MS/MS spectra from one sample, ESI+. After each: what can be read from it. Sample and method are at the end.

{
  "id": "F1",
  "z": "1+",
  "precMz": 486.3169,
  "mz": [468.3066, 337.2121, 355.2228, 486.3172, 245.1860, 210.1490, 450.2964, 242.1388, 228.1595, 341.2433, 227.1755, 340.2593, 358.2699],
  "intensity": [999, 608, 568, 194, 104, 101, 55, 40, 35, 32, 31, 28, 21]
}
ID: Ion C24H44N3O7+, likely [M+H]+ of C24H43N3O7; structure open. Eluted at 2380 s.
Peak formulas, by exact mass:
  486.3172 = precursor
  468.3066 = C24H42N3O6+ (loss of H2O)
  450.2964 = C24H40N3O5+ (loss of 2 H2O)
  355.2228 = C18H31N2O5+
  337.2121 = C18H29N2O4+
  245.1860 = C12H25N2O3+
  210.1490 = C12H20NO2+
Candidates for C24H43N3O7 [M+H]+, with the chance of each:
  O=C(O)CCCCCNC(=O)CCCCCNC(=O)CCCCCNC(=O)CCCCC(=O)O 0.37
  none of these 0.63

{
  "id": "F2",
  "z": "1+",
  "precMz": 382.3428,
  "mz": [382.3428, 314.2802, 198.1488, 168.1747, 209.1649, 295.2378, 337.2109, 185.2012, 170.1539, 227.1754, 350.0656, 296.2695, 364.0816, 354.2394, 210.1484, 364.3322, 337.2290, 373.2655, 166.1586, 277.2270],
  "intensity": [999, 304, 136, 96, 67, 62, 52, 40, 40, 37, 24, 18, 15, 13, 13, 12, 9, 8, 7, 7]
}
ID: Ion C22H44N3O2+, likely [M+H]+ of C22H43N3O2; structure open. Eluted at 2699 s.
Peak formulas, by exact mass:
  382.3428 = precursor
  314.2802 = C17H36N3O2+ (loss of C5H8)
  296.2695 = C17H34N3O+ (loss of C5H10O)
  295.2378 = C17H31N2O2+ (loss of C5H13N)
  227.1754 = C12H23N2O2+
  210.1484 = C12H20NO2+
  209.1649 = C12H21N2O+
  198.1488 = C11H20NO2+
  185.2012 = C11H25N2+
  170.1539 = C10H20NO+
  168.1747 = C11H22N+

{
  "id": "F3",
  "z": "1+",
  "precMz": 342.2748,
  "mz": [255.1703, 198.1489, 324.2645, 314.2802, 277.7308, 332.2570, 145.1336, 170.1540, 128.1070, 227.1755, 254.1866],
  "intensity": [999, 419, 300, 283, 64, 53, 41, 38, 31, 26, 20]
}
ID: Ion C18H36N3O3+, likely [M+H]+ of C18H35N3O3; structure open. Likely class: Carboxylic acids and derivatives. Eluted at 2797 s.
Peak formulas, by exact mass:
  324.2645 = C18H34N3O2+ (loss of H2O)
  314.2802 = C17H36N3O2+ (loss of CO)
  255.1703 = C13H23N2O3+ (loss of C5H13N)
  198.1489 = C11H20NO2+
  145.1336 = C7H17N2O+

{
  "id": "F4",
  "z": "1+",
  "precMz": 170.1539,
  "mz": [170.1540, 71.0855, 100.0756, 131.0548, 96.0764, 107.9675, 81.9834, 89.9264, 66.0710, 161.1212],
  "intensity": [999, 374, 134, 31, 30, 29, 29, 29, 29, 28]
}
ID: Ion C10H20NO+, likely [M+H]+ of C10H19NO; structure open. Eluted at 2680 s.
Peak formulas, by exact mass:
  170.1540 = precursor
  100.0756 = C5H10NO+ (loss of C5H10)
  71.0855 = C5H11+ (loss of C5H9NO)

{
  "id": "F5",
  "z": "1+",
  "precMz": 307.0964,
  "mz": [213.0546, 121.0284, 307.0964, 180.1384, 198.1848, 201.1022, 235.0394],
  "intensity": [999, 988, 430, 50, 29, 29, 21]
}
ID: Ion C19H15O4+, likely [M+H]+ of C19H14O4; structure open. Eluted at 4035 s.
Peak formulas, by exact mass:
  307.0964 = precursor
  213.0546 = C13H9O3+ (loss of C6H6O)
  121.0284 = C7H5O2+

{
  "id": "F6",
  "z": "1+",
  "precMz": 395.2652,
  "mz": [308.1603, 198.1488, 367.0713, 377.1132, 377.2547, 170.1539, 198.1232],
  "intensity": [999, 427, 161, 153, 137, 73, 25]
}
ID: Ion formula C20H35N4O4+; adduct and structure open. Eluted at 3192 s.
Peak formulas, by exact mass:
  377.2547 = C20H33N4O3+ (loss of H2O)
  308.1603 = C15H22N3O4+ (loss of C5H13N)
  198.1488 = C11H20NO2+
  170.1539 = C10H20NO+

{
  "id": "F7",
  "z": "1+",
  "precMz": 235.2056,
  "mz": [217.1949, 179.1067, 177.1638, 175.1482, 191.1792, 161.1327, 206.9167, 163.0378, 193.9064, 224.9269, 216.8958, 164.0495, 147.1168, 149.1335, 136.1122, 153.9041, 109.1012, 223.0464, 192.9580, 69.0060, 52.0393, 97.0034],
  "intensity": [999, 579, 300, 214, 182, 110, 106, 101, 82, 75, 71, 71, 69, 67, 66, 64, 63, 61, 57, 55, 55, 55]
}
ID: Ion formula C16H27O+; adduct and structure open. Eluted at 5326 s.
Peak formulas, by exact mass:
  217.1949 = C16H25+ (loss of H2O)
  191.1792 = C14H23+ (loss of C2H4O)
  177.1638 = C13H21+ (loss of C3H6O)
  175.1482 = C13H19+ (loss of C3H8O)
  161.1327 = C12H17+ (loss of C4H10O)
  149.1335 = C11H17+ (loss of C5H10O)
  147.1168 = C11H15+ (loss of C5H12O)
  109.1012 = C8H13+

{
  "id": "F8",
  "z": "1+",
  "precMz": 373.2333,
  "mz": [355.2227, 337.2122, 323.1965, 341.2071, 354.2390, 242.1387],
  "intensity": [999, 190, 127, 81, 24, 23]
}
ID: Ion C18H33N2O6+, likely [M+H]+ of C18H32N2O6; structure open. Eluted at 2387 s.
Peak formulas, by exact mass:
  355.2227 = C18H31N2O5+ (loss of H2O)
  341.2071 = C17H29N2O5+ (loss of CH4O)
  337.2122 = C18H29N2O4+ (loss of 2 H2O)
  323.1965 = C17H27N2O4+ (loss of CH6O2)
Candidates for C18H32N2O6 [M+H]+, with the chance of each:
  O=C(O)CCCCC(=O)NCCCCCCNC(=O)CCCCC(=O)O 0.23
  O=C(O)CCCCCNC(=O)CCCCCNC(=O)CCCCC(=O)O (in silico) 0.13
  none of these 0.64

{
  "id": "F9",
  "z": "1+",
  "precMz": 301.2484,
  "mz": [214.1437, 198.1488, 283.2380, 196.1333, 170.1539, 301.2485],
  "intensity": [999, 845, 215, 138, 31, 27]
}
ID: Ion C16H33N2O3+, likely [M+H]+ of C16H32N2O3; structure open. Eluted at 2597 s.
Peak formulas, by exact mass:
  301.2485 = precursor
  283.2380 = C16H31N2O2+ (loss of H2O)
  214.1437 = C11H20NO3+ (loss of C5H13N)
  198.1488 = C11H20NO2+

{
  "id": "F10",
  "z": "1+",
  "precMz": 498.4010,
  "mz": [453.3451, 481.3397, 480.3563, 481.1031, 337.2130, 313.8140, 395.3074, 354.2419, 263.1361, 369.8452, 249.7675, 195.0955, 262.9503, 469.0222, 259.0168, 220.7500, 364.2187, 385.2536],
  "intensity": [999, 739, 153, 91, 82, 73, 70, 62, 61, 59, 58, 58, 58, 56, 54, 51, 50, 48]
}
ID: No confident match or formula. Eluted at 2341 s.

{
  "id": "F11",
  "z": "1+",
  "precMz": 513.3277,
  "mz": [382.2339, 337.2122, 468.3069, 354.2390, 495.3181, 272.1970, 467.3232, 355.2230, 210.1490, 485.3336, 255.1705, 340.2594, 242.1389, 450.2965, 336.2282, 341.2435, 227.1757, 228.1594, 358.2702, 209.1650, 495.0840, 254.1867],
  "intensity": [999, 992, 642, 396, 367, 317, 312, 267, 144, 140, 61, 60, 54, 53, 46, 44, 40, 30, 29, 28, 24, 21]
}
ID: Ion C25H45N4O7+, likely [M+H]+ of C25H44N4O7; structure open. Eluted at 2412 s.
Peak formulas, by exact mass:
  495.3181 = C25H43N4O6+ (loss of H2O)
  485.3336 = C24H45N4O6+ (loss of CO)
  468.3069 = C24H42N3O6+ (loss of CH3NO)
  467.3232 = C24H43N4O5+ (loss of CH2O2)
  450.2965 = C24H40N3O5+ (loss of CH5NO2)
  382.2339 = C19H32N3O5+
  355.2230 = C18H31N2O5+
  354.2390 = C18H32N3O4+
  341.2435 = C18H33N2O4+
  340.2594 = C18H34N3O3+
  337.2122 = C18H29N2O4+
  336.2282 = C18H30N3O3+
  272.1970 = C13H26N3O3+
  255.1705 = C13H23N2O3+
  242.1389 = C12H20NO4+
  210.1490 = C12H20NO2+

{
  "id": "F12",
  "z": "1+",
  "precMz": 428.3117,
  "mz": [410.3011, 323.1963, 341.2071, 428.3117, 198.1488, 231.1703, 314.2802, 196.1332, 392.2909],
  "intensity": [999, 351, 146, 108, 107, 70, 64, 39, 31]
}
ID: Ion C22H42N3O5+, likely [M+H]+ of C22H41N3O5; structure open. Likely class: Fatty Acyls. Eluted at 2896 s.
Peak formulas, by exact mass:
  428.3117 = precursor
  410.3011 = C22H40N3O4+ (loss of H2O)
  341.2071 = C17H29N2O5+ (loss of C5H13N)
  314.2802 = C17H36N3O2+
  231.1703 = C11H23N2O3+
  198.1488 = C11H20NO2+

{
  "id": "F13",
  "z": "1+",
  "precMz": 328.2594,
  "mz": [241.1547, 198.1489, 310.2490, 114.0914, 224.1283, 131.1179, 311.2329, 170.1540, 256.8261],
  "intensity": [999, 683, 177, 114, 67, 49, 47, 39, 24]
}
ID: Ion C17H34N3O3+, likely [M+H]+ of C17H33N3O3; structure open. Eluted at 2489 s.
Peak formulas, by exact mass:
  311.2329 = C17H31N2O3+ (loss of NH3)
  310.2490 = C17H32N3O2+ (loss of H2O)
  241.1547 = C12H21N2O3+ (loss of C5H13N)
  198.1489 = C11H20NO2+
  131.1179 = C6H15N2O+
  114.0914 = C6H12NO+

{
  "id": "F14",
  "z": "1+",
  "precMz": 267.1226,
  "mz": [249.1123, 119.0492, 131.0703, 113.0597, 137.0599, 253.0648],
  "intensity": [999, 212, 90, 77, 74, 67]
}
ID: Ion formula C14H19O5+; adduct and structure open. Likely class: Benzene and substituted derivatives. Eluted at 4359 s.
Peak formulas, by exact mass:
  249.1123 = C14H17O4+ (loss of H2O)
  137.0599 = C8H9O2+
  131.0703 = C6H11O3+
  119.0492 = C8H7O+
  113.0597 = C6H9O2+

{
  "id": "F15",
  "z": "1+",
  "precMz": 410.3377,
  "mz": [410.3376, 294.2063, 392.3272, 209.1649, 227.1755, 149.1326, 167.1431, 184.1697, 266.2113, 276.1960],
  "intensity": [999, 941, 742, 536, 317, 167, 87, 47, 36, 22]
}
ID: Ion C23H44N3O3+, likely [M+H]+ of C23H43N3O3; structure open. Eluted at 2664 s.
Peak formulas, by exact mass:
  410.3376 = precursor
  392.3272 = C23H42N3O2+ (loss of H2O)
  294.2063 = C17H28NO3+
  227.1755 = C12H23N2O2+
  209.1649 = C12H21N2O+
  184.1697 = C11H22NO+
  167.1431 = C11H19O+
  149.1326 = C11H17+
Candidates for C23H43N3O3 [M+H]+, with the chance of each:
  O=C1CCCCCCCCCCNC(=O)CCCCC(=O)NCCCCCCN1 (in silico) 0.14
  none of these 0.86

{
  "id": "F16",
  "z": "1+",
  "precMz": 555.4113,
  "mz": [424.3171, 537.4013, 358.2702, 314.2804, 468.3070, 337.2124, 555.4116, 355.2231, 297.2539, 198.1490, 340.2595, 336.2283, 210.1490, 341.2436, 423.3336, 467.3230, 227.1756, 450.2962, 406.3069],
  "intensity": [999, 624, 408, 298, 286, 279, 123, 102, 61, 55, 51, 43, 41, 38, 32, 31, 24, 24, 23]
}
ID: Ion C29H55N4O6+, likely [M+H]+ of C29H54N4O6; structure open. Eluted at 3100 s.
Peak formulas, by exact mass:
  555.4116 = precursor
  537.4013 = C29H53N4O5+ (loss of H2O)
  468.3070 = C24H42N3O6+ (loss of C5H13N)
  424.3171 = C23H42N3O4+
  358.2702 = C18H36N3O4+
  355.2231 = C18H31N2O5+
  340.2595 = C18H34N3O3+
  337.2124 = C18H29N2O4+
  336.2283 = C18H30N3O3+
  314.2804 = C17H36N3O2+
  297.2539 = C17H33N2O2+
  210.1490 = C12H20NO2+
  198.1490 = C11H20NO2+

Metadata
Source given for the study: environmental samples
Acquired on: LTQ Orbitrap Velos Pro
Preparation in this study: Filtered stream water, nano-HPLC on in-house C18 column (ACN/water/formic acid gradient), LTQ Orbitrap Velos Pro, positive ESI, data-dependent top 5 CID MS2.
Material: stream water
Time: day 21
Setting: East Elk stream
Microcosm type: abiotic
Health: hydraulic fracturing unimpacted
Treatment: DBNPA biocide
Project: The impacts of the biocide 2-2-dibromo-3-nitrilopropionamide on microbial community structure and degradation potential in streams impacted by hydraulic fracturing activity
